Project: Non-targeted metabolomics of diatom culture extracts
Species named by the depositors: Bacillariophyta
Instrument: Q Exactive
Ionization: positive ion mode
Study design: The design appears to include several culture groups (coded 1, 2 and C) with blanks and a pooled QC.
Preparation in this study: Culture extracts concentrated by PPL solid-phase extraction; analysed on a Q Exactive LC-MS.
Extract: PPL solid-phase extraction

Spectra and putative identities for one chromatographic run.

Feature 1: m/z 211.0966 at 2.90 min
• 83.0497, 104 [C5H7O+ (C6H8O3 lost)]
• 109.0287, 113 [C6H5O2+ (C5H10O2 lost)]
• 109.0650, 20
• 109.1015, 15
• 119.0857, 25
• 123.0806, 33
• 125.0598, 16
• 137.0600, 19
• 137.0961, 22
• 147.0804, 28
• 151.0755, 22
• 155.0338, 999 [C7H7O4+ (C4H8 lost)]
• 165.0909, 391 [C10H13O2+ (CH2O2 lost)]
• 169.0609, 25
• 175.0751, 17
• 193.0858, 55 [C11H13O3+ (H2O lost)]
• 193.1042, 15
• 211.0963, 63 [C11H15O4+ precursor]
ID: C11H15O4+; most likely C11H14O4 as [M+H]+. No structure assigned.

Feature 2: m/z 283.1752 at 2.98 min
• 87.0447, 18 [C4H7O2+ (C8H20O5 lost)]
• 89.0603, 999 [C4H9O2+ (piece *CCOCCO)]
• 133.0861, 465
• 138.0915, 11
• 151.0967, 10 [C6H15O4+ (piece *OCCOCCOCCO)]
• 163.1117, 19
• 177.1124, 88 [C8H17O4+ (piece *CCOCCOCCOCCO)]
• 195.1234, 22 [C8H19O5+ (piece *OCCOCCOCCOCCO)]
• 218.8300, 19
• 239.1490, 22 [C10H23O6+ (C2H4O lost)]
• 265.1177, 19
• 283.1733, 111 [C12H27O7+ precursor]
ID: Hexaethylene glycol, C12H26O7, [M+H]+, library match (level 2). SMILES OCCOCCOCCOCCOCCOCCO No standard was run, so an isomer is possible. Belongs to Organooxygen compounds.

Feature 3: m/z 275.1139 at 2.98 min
• 146.0836, 10
• 160.0994, 19
• 161.1072, 101 [C10H13N2+ (C3H2N2O3 lost)]
• 188.1181, 999 [C11H14N3+ (C2HNO3 lost)]
• 214.0973, 108 [C12H12N3O+ (CH3NO2 lost)]
• 231.1239, 28
• 232.1329, 191
• 257.1276, 12
• 258.0867, 14
ID: Ion formula probably C13H15N4O3+.

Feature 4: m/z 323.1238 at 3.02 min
• 140.0707, 32
• 176.0706, 42 [C10H10NO2+ (C5H9NO4 lost)]
• 203.0822, 67 [C11H11N2O2+ (C4H8O4 lost)]
• 217.0989, 76
• 227.0820, 57 [C13H11N2O2+ (C2H8O4 lost)]
• 241.0982, 49 [C14H13N2O2+ (CH6O4 lost)]
• 242.0812, 44 [C14H12NO3+ (CH7NO3 lost)]
• 245.0924, 432 [C13H13N2O3+ (C2H6O3 lost)]
• 259.1085, 124 [C14H15N2O3+ (CH2O2 + H2O lost)]
• 263.1028, 182 [C13H15N2O4+ (C2H4O2 lost)]
• 269.0930, 29
• 277.1188, 49 [C14H17N2O4+ (CH2O2 lost)]
• 287.1028, 251 [C15H15N2O4+ (2 H2O lost)]
• 287.1355, 24
• 291.0983, 56 [C14H15N2O5+ (CH4O lost)]
• 293.1607, 30
• 305.1133, 999 [C15H17N2O5+ (H2O lost)]
• 323.1230, 354 [C15H19N2O6+ precursor]
ID: C15H19N2O6+; most likely C15H18N2O6 as [M+H]+. No structure assigned.

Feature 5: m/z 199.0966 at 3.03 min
• 83.0497, 57 [C5H7O+ (C5H8O3 lost)]
• 93.0704, 71 [C7H9+ (C3H6O4 lost)]
• 95.0496, 84 [C6H7O+ (C4H8O3 lost)]
• 97.0653, 57 [C6H9O+ (C4H6O3 lost)]
• 107.0859, 329 [C8H11+ (C2H4O4 lost)]
• 109.1015, 134 [C8H13+ (C2H2O4 lost)]
• 111.0808, 162 [C7H11O+ (C3H4O3 lost)]
• 119.0858, 70 [C9H11+ (CH4O4 lost)]
• 125.0963, 109 [C8H13O+ (C2H2O3 lost)]
• 135.0805, 263
• 137.0962, 87 [C9H13O+ (CH2O3 lost)]
• 139.0390, 72 [C7H7O3+ (C3H8O lost)]
• 139.0754, 153 [C8H11O2+ (C2H4O2 lost)]
• 153.0910, 216 [C9H13O2+ (CH2O2 lost)]
• 163.0753, 120 [C10H11O2+ (2 H2O lost)]
• 170.0600, 65
• 181.0859, 450 [C10H13O3+ (H2O lost)]
• 199.0980, 999 [C10H15O4+ precursor]
ID: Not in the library, but it fragments like Loliolide (CC1(C)CC(O)CC2(C)OC(=O)C=C12) offset by +1.9793 = +O -CH2. 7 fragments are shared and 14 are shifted. Likely C10H14O4, observed as [M+H]+. The formula is firmer than the structure.

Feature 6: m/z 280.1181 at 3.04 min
• 126.0375, 14
• 160.0755, 30
• 174.0912, 36
• 180.0479, 35
• 188.0704, 28
• 189.0785, 86
• 202.0863, 51 [C12H12NO2+ (C2H6O3 lost)]
• 216.1020, 98 [C13H14NO2+ (CH2O2 + H2O lost)]
• 220.0966, 24
• 224.0737, 14
• 230.0813, 25
• 234.1112, 15
• 244.0964, 59 [C14H14NO3+ (2 H2O lost)]
• 248.0918, 999 [C13H14NO4+ (CH4O lost)]
• 262.1054, 97
• 280.1152, 386 [C14H18NO5+ precursor]
ID: Ion formula C14H18NO5+; adduct and structure open.

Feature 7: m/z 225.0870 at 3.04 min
• 105.0702, 11
• 111.0442, 15
• 119.0856, 13
• 123.0806, 13
• 133.0760, 89 [C8H9N2+ (C2H4O4 lost)]
• 137.0709, 20
• 147.0552, 28
• 151.0752, 12
• 161.0709, 178 [C9H9N2O+ (CH2O2 + H2O lost)]
• 161.0960, 16
• 165.0662, 26
• 165.0904, 14
• 179.0817, 216 [C9H11N2O2+ (CH2O2 lost)]
• 179.1067, 12
• 180.0889, 48
• 189.0660, 24
• 207.0764, 855 [C10H11N2O3+ (H2O lost)]
• 225.0869, 999 [C10H13N2O4+ precursor]
ID: C10H13N2O4+; most likely C10H12N2O4 as [M+H]+. No structure assigned.
Chance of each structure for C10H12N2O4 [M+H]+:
- 3-[5-(2-carboxyethyl)pyrazin-2-yl]propanoic acid, O=C(O)CCc1cnc(CCC(=O)O)cn1: 0.28
- something else: 0.72

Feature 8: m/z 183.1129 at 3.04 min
• 81.0704, 86 [C6H9+ (C3H6N2O2 lost)]
• 95.0496, 40 [C6H7O+ (C3H8N2O lost)]
• 95.0860, 48 [C7H11+ (C2H4N2O2 lost)]
• 96.0812, 39
• 99.0445, 54 [C5H7O2+ (C4H8N2 lost)]
• 109.0651, 69 [C7H9O+ (C2H6N2O lost)]
• 109.1015, 58 [C8H13+ (CH2N2O2 lost)]
• 110.0603, 68 [C6H8NO+ (C3H7NO lost)]
• 119.0857, 42
• 123.0806, 78
• 124.0758, 999 [C7H10NO+ (C2H5NO lost)]
• 125.0598, 45 [C7H9O2+ (C2H6N2 lost)]
• 137.0597, 190 [C8H9O2+ (CH6N2 lost)]
• 137.0960, 69
• 138.0913, 113 [C8H12NO+ (CH3NO lost)]
• 165.0910, 74
• 166.0862, 436 [C9H12NO2+ (NH3 lost)]
• 183.1131, 296 [C9H15N2O2+ precursor]
ID: C9H15N2O2+; most likely C9H14N2O2 as [M+H]+. No structure assigned.

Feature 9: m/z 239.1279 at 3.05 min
• 89.0603, 73 [C4H9O2+ (C9H10O2 lost)]
• 95.0496, 79 [C6H7O+ (C7H12O3 lost)]
• 97.0653, 188 [C6H9O+ (C7H10O3 lost)]
• 137.0598, 573 [C8H9O2+ (C5H10O2 lost)]
• 141.0547, 218 [C7H9O3+ (C6H10O lost)]
• 147.0805, 79 [C10H11O+ (C3H8O3 lost)]
• 153.0547, 212 [C8H9O3+ (C5H10O lost)]
• 161.0961, 102 [C11H13O+ (C2H6O3 lost)]
• 165.0547, 504 [C9H9O3+ (C4H10O lost)]
• 175.0752, 95 [C11H11O2+ (C2H8O2 lost)]
• 175.1115, 79 [C12H15O+ (CH2O2 + H2O lost)]
• 179.0697, 90 [C10H11O3+ (C3H8O lost)]
• 183.0653, 999 [C9H11O4+ (C4H8 lost)]
• 193.0848, 129
• 203.1066, 260 [C13H15O2+ (2 H2O lost)]
• 221.0811, 87
• 221.1177, 219 [C13H17O3+ (H2O lost)]
• 239.1291, 228 [C13H19O4+ precursor]
ID: C13H19O4+; most likely C13H18O4 as [M+H]+. No structure assigned.

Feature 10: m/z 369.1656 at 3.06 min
• 110.0604, 53 [C6H8NO+]
• 111.0444, 119 [C6H7O2+]
• 126.0551, 26
• 128.0707, 16
• 136.0758, 92 [C8H10NO+]
• 138.0551, 17
• 152.0706, 35
• 164.0706, 918 [C9H10NO2+]
• 170.0812, 48 [C8H12NO3+ (C9H13NO4 lost)]
• 182.0813, 999 [C9H12NO3+ (C8H13NO4 lost)]
• 214.1075, 31
• 245.0944, 24
• 251.0261, 16
• 333.1030, 18
• 333.1422, 31
• 351.1160, 35
• 351.1536, 27
• 369.1647, 54 [C17H25N2O7+ precursor]
ID: Ion formula C17H25N2O7+; adduct and structure open. Another ion of the same compound would help confirm this.

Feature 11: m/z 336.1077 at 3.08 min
• 96.0449, 95 [C5H6NO+]
• 162.0549, 51 [C9H8NO2+ (C7H10O5 lost)]
• 174.0912, 64 [C11H12NO+ (C5H6O6 lost)]
• 214.0864, 96 [C13H12NO2+ (C3H6O5 lost)]
• 216.1019, 93 [C13H14NO2+ (C3H4O5 lost)]
• 218.0811, 64 [C12H12NO3+ (C4H6O4 lost)]
• 232.0967, 51 [C13H14NO3+ (C3H4O4 lost)]
• 242.0810, 62 [C14H12NO3+ (C2H6O4 lost)]
• 244.0967, 235 [C14H14NO3+ (C2H4O4 lost)]
• 246.0759, 151 [C13H12NO4+ (C3H6O3 lost)]
• 259.0835, 47
• 260.0916, 205 [C14H14NO4+ (C2H4O3 lost)]
• 272.0907, 203
• 283.1176, 64
• 288.0850, 61
• 290.1021, 999 [C15H16NO5+ (CH2O2 lost)]
• 306.0971, 285 [C15H16NO6+ (CH2O lost)]
• 318.0992, 110
ID: Ion formula probably C16H18NO7+.

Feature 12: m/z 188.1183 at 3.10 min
• 95.0496, 11
• 98.0605, 11
• 111.0444, 29
• 116.0710, 22
• 128.0708, 14
• 144.0809, 19
• 146.0839, 83 [C9H10N2+•]
• 147.0918, 51 [C9H11N2+ (C2H3N lost)]
• 159.0917, 15
• 160.0760, 91
• 160.0995, 130 [C10H12N2+•]
• 161.1074, 515 [C10H13N2+ (HCN lost)]
• 170.0811, 17
• 170.0963, 60
• 171.0550, 42
• 171.0909, 13
• 173.0950, 12
• 188.1187, 999 [C11H14N3+ precursor]
ID: Ion formula C11H14N3+; adduct and structure open.

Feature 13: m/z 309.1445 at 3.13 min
• 86.0606, 999 [C4H8NO+]
• 98.0605, 59 [C5H8NO+]
• 116.0709, 288 [C5H10NO2+ (C10H11NO3 lost)]
• 120.0810, 198 [C8H10N+ (C7H11NO5 lost)]
• 124.0759, 31
• 162.0914, 38
• 166.0863, 337 [C9H12NO2+ (C6H9NO3 lost)]
• 192.1019, 32
• 208.0969, 90 [C11H14NO3+ (C4H7NO2 lost)]
• 215.1181, 48 [C13H15N2O+ (C2H6O4 lost)]
• 220.0969, 47 [C12H14NO3+ (C3H7NO2 lost)]
• 233.1285, 147 [C13H17N2O2+ (C2H4O3 lost)]
• 261.1234, 85 [C14H17N2O3+ (CH4O2 lost)]
• 263.0661, 51
• 279.1339, 541 [C14H19N2O4+ (CH2O lost)]
• 291.0967, 61
• 291.1331, 132
• 309.1438, 186 [C15H21N2O5+ precursor]
ID: C15H21N2O5+; most likely C15H20N2O5 as [M+H]+. No structure assigned. Likely class: Carboxylic acids and derivatives.

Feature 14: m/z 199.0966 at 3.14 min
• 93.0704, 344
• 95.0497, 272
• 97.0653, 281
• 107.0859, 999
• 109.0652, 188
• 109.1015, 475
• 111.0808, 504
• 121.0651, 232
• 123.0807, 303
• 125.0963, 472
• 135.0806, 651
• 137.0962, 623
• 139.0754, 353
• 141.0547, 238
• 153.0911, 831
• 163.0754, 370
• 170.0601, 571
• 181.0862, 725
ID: No confident match or formula.

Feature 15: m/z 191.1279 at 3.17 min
• 75.0448, 977 [C3H7O2+ (C6H12O2 lost)]
• 79.0549, 74 [C6H7+ (C3H12O4 lost)]
• 87.0810, 64 [C5H11O+ (C4H8O3 lost)]
• 91.0548, 72 [C7H7+ (C2H12O4 lost)]
• 93.0704, 95 [C7H9+ (C2H10O4 lost)]
• 97.0653, 594 [C6H9O+ (C3H10O3 lost)]
• 107.0859, 91 [C8H11+ (CH8O4 lost)]
• 113.0423, 153
• 115.0757, 999 [C6H11O2+ (C3H8O2 lost)]
• 117.0702, 93
• 117.0913, 126 [C6H13O2+ (C3H6O2 lost)]
• 121.0651, 105 [C8H9O+ (CH10O3 lost)]
• 131.0856, 69
• 135.0806, 179
• 145.0647, 108
• 145.1012, 107
• 163.0754, 284
• 173.0621, 229
ID: Ion formula C9H19O4+; adduct and structure open.

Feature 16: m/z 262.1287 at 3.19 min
• 83.0497, 22
• 83.0861, 199 [C6H11+ (C5H9NO6 lost)]
• 97.0652, 213 [C6H9O+ (C5H11NO5 lost)]
• 107.0859, 167 [C8H11+ (C3H9NO6 lost)]
• 109.0651, 177 [C7H9O+ (C4H11NO5 lost)]
• 111.0807, 20
• 113.0600, 23
• 125.0962, 467 [C8H13O+ (C3H7NO5 lost)]
• 139.0753, 32
• 141.0546, 610 [C7H9O3+ (C4H11NO3 lost)]
• 153.0909, 88 [C9H13O2+ (C2H7NO4 lost)]
• 163.0753, 40
• 171.1016, 47 [C9H15O3+ (C2H5NO3 lost)]
• 181.0858, 64 [C10H13O3+ (CH7NO3 lost)]
• 199.0965, 999 [C10H15O4+ (CH5NO2 lost)]
• 209.0809, 24
• 227.0912, 32
• 245.1019, 523 [C11H17O6+ (NH3 lost)]
ID: C11H20NO6+; most likely C11H16O6 as [M+NH4]+. No structure assigned.

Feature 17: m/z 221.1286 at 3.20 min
• 105.0703, 12
• 119.0858, 15
• 133.0650, 10
• 133.1012, 10
• 137.0598, 11
• 146.0838, 31
• 147.0806, 27
• 159.0921, 13
• 160.0995, 24
• 161.0960, 19
• 175.0755, 32
• 175.1113, 10
• 175.1233, 63 [C11H15N2+ (CH2O2 lost)]
• 179.1181, 22
• 180.1019, 17
• 188.0944, 46
• 203.1179, 999 [C12H15N2O+ (H2O lost)]
• 221.1284, 480 [C12H17N2O2+ precursor]
ID: C12H17N2O2+; most likely C12H16N2O2 as [M+H]+. No structure assigned.

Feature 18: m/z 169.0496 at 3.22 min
• 79.0547, 12 [C6H7+ (C2H2O4 lost)]
• 81.0704, 13 [C6H9+ (C2O4 lost)]
• 83.0496, 37 [C5H7O+ (C3H2O3 lost)]
• 85.0289, 10
• 95.0495, 33 [C6H7O+ (C2H2O3 lost)]
• 95.0859, 130
• 97.0651, 20 [C6H9O+ (C2O3 lost)]
• 107.0858, 9
• 109.0650, 30
• 111.0442, 15 [C6H7O2+ (C2H2O2 lost)]
• 113.0235, 43 [C5H5O3+ (C3H4O lost)]
• 113.0599, 36 [C6H9O2+ (C2O2 lost)]
• 123.0441, 255 [C7H7O2+ (CH2O2 lost)]
• 123.0804, 47
• 127.0754, 7
• 141.0545, 12 [C7H9O3+ (CO lost)]
• 151.0752, 70
• 169.0493, 999 [C8H9O4+ precursor]
ID: C8H9O4+; most likely C8H8O4 as [M+H]+. No structure assigned.

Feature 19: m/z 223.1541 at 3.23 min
• 87.0446, 35
• 89.0603, 761 [C4H9O2+ (C6H14O3 lost)]
• 101.0602, 65 [C5H9O2+ (C5H14O3 lost)]
• 103.0758, 999 [C5H11O2+ (C5H12O3 lost)]
• 107.0707, 101 [C4H11O3+ (C6H12O2 lost)]
• 117.0913, 60 [C6H13O2+ (C4H10O3 lost)]
• 121.0650, 27
• 135.0808, 29
• 147.1016, 241 [C7H15O3+ (C3H8O2 lost)]
• 149.0963, 27
• 159.0805, 34
• 161.1174, 34
• 163.0753, 35
• 163.1117, 56
• 165.1124, 73 [C7H17O4+ (C3H6O lost)]
• 177.0902, 42
• 205.0608, 37
• 205.1353, 103
ID: C10H23O5+; most likely C10H22O5 as [M+H]+. No structure assigned. Likely class: Organooxygen compounds.
Chance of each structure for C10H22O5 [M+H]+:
- CC(O)COC(C)COCCOCCO (in silico): 0.16
- 2-[2-[2-(2-hydroxyethoxy)ethoxy]propoxy]propan-1-ol, CC(CO)OCC(C)OCCOCCO: 0.08
- CC(CO)OC(C)COCCOCCO (in silico): 0.03
- something else: 0.73

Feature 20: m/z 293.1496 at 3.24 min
• 124.0760, 49 [C7H10NO+ (C8H11NO3 lost)]
• 195.0878, 61
• 215.1203, 40
• 216.1022, 55 [C13H14NO2+ (C2H7NO2 lost)]
• 217.0978, 59 [C12H13N2O2+ (C3H8O2 lost)]
• 229.1334, 42 [C14H17N2O+ (CH2O2 + H2O lost)]
• 230.1175, 43 [C14H16NO2+ (CH5NO2 lost)]
• 233.0919, 41 [C12H13N2O3+ (C3H8O lost)]
• 243.1129, 82 [C14H15N2O2+ (CH6O2 lost)]
• 244.0969, 48 [C14H14NO3+ (CH7NO lost)]
• 247.1079, 135 [C13H15N2O3+ (C2H6O lost)]
• 247.1432, 62
• 258.1125, 43 [C15H16NO3+ (H2O + NH3 lost)]
• 261.1236, 192 [C14H17N2O3+ (CH4O lost)]
• 275.1029, 230
• 275.1390, 429 [C15H19N2O3+ (H2O lost)]
• 276.1233, 91 [C15H18NO4+ (NH3 lost)]
• 293.1498, 999 [C15H21N2O4+ precursor]
ID: Ion formula C15H21N2O4+; adduct and structure open.

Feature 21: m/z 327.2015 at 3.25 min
• 87.0447, 30
• 89.0603, 999 [C4H9O2+]
• 107.0708, 14
• 133.0861, 617
• 177.1123, 124 [C8H17O4+ (C6H14O4 lost)]
• 221.1383, 11
• 239.1492, 19
• 263.1403, 10
• 281.0284, 22
• 283.1751, 22
• 309.0234, 44
• 309.1430, 14
• 310.1279, 17
• 327.2011, 102 [C14H31O8+ precursor]
ID: Ion formula C14H31O8+; adduct and structure open. Likely class: Organooxygen compounds.

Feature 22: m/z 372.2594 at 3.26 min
• 87.0447, 41 [C4H7O2+]
• 89.0603, 999 [C4H9O2+]
• 99.0446, 27
• 103.0395, 64 [C4H7O3+]
• 133.0862, 949
• 177.1124, 280 [C8H17O4+ (C8H21NO4 lost)]
• 221.1383, 54
• 239.1488, 62 [C10H23O6+ (C6H15NO2 lost)]
• 273.1125, 31
• 283.1751, 58 [C12H27O7+ (C4H11NO lost)]
• 291.0865, 26
• 291.1227, 29
• 319.1177, 43
• 327.2016, 899 [C14H31O8+ (C2H7N lost)]
• 337.0916, 42
• 337.1286, 57
• 355.1384, 27
• 372.2577, 66 [C16H38NO8+ precursor]
ID: C16H38NO8+; most likely C16H34O8 as [M+NH4]+. No structure assigned. Likely class: Organooxygen compounds.
Chance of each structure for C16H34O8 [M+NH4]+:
- CCOCCOCCOCCOCCOCCOCCOCCO: 0.20
- something else: 0.80

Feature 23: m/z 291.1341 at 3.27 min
• 124.0759, 29
• 175.0880, 21
• 203.0827, 32
• 213.1029, 86 [C13H13N2O+ (C2H6O3 lost)]
• 214.1100, 135 [C13H14N2O+•]
• 216.0890, 32
• 228.1026, 26
• 231.1130, 942 [C13H15N2O2+ (C2H4O2 lost)]
• 243.1128, 27
• 245.1284, 76 [C14H17N2O2+ (CH2O2 lost)]
• 246.1126, 23
• 247.1088, 20
• 255.1127, 32
• 259.1078, 641 [C14H15N2O3+ (CH4O lost)]
• 273.0897, 35
• 273.1235, 943 [C15H17N2O3+ (H2O lost)]
• 274.1072, 24
• 291.1341, 999 [C15H19N2O4+ precursor]
ID: Ion formula C15H19N2O4+; adduct and structure open.

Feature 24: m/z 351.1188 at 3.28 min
• 241.0977, 61 [C14H13N2O2+ (C2H6O5 lost)]
• 245.0929, 31
• 255.0761, 32
• 260.0787, 27
• 269.0925, 34
• 273.0872, 80 [C14H13N2O4+ (C2H6O3 lost)]
• 283.1076, 63
• 287.1027, 88 [C15H15N2O4+ (CH2O2 + H2O lost)]
• 289.1181, 36
• 291.0974, 26
• 297.0867, 66 [C16H13N2O4+ (3 H2O lost)]
• 301.1182, 105
• 305.1121, 35
• 315.0974, 366 [C16H15N2O5+ (2 H2O lost)]
• 319.1285, 75
• 333.1082, 999 [C16H17N2O6+ (H2O lost)]
• 333.1418, 62
• 351.1188, 636 [C16H19N2O7+ precursor]
ID: C16H19N2O7+; most likely C16H18N2O7 as [M+H]+. No structure assigned.

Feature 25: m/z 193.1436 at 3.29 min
• 91.0548, 82 [C7H7+ (C2H14O4 lost)]
• 95.0497, 44 [C6H7O+ (C3H14O3 lost)]
• 97.0290, 132
• 99.0810, 89 [C6H11O+ (C3H10O3 lost)]
• 105.0704, 101 [C8H9+ (CH12O4 lost)]
• 107.0860, 46 [C8H11+ (CH10O4 lost)]
• 109.0653, 43 [C7H9O+ (C2H12O3 lost)]
• 117.0914, 999 [C6H13O2+ (C3H8O2 lost)]
• 119.0859, 176
• 121.1015, 88
• 123.0807, 47
• 133.0651, 59
• 140.0820, 89
• 147.0806, 312
• 151.0755, 62
• 165.0909, 54
• 166.0613, 210
• 175.0749, 157
ID: C9H21O4+; most likely C9H20O4 as [M+H]+. No structure assigned. Likely class: Organooxygen compounds.

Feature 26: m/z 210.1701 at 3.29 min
• 99.0810, 42 [C6H11O+ (C3H13NO3 lost)]
• 109.0652, 101 [C7H9O+ (C2H15NO3 lost)]
• 111.0444, 65
• 117.0913, 999 [C6H13O2+ (C3H11NO2 lost)]
• 120.0480, 32
• 123.0444, 57
• 123.0807, 47
• 135.1018, 34
• 151.0755, 115
• 164.0709, 31
• 164.1063, 30
• 166.0863, 26
• 169.0496, 616
• 169.0860, 50
• 175.1329, 75 [C9H19O3+ (H2O + NH3 lost)]
• 192.0644, 49
• 192.1011, 81
• 193.1436, 385 [C9H21O4+ (NH3 lost)]
ID: C9H24NO4+; most likely C9H20O4 as [M+NH4]+. No structure assigned. Likely class: Organooxygen compounds.

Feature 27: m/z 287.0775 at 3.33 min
• 121.0650, 6
• 145.0757, 6
• 149.0598, 9
• 172.0869, 9
• 177.0546, 8
• 189.0658, 10
• 195.0661, 7
• 216.0767, 559 [C11H10N3O2+ (C2HNO2 lost)]
• 244.0716, 276 [C12H10N3O3+ (HNCO lost)]
• 269.0898, 10
• 287.0774, 999 [C13H11N4O4+ precursor]
ID: C13H11N4O4+; most likely C13H10N4O4 as [M+H]+. No structure assigned. Likely class: Pteridines and derivatives.

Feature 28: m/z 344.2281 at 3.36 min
• 87.0447, 30
• 89.0603, 999 [C4H9O2+ (piece *CCOCCO)]
• 131.0704, 13
• 133.0862, 753
• 177.1123, 194 [C8H17O4+ (piece *CCOCCOCCOCCO)]
• 195.1231, 12
• 221.1384, 37
• 239.1489, 34
• 283.1752, 37
• 291.1231, 18
• 309.1334, 10
• 327.2016, 420 [C14H31O8+ (NH3 lost)]
ID: Best structure, with high confidence: heptaethylene glycol, OCCOCCOCCOCCOCCOCCOCCO (C14H30O8, [M+NH4]+). Likely class: Organooxygen compounds.
Chance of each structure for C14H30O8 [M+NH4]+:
- heptaethylene glycol, OCCOCCOCCOCCOCCOCCOCCO: 0.96
- something else: 0.04

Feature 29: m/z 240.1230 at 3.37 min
• 96.0812, 41 [C6H10N+ (C6H8O4 lost)]
• 97.0288, 18
• 110.0603, 100 [C6H8NO+ (C6H10O3 lost)]
• 124.0758, 999 [C7H10NO+ (C5H8O3 lost)]
• 125.0836, 356
• 126.0914, 61 [C7H12NO+ (C5H6O3 lost)]
• 138.0913, 18
• 150.0911, 11
• 154.0861, 25
• 166.0856, 11
• 176.1066, 35
• 194.0796, 12
• 194.1167, 18
• 199.0956, 11
• 204.1016, 45 [C12H14NO2+ (2 H2O lost)]
• 222.0773, 14
• 222.1124, 65 [C12H16NO3+ (H2O lost)]
• 240.1228, 695 [C12H18NO4+ precursor]
ID: Ion formula C12H18NO4+; adduct and structure open.
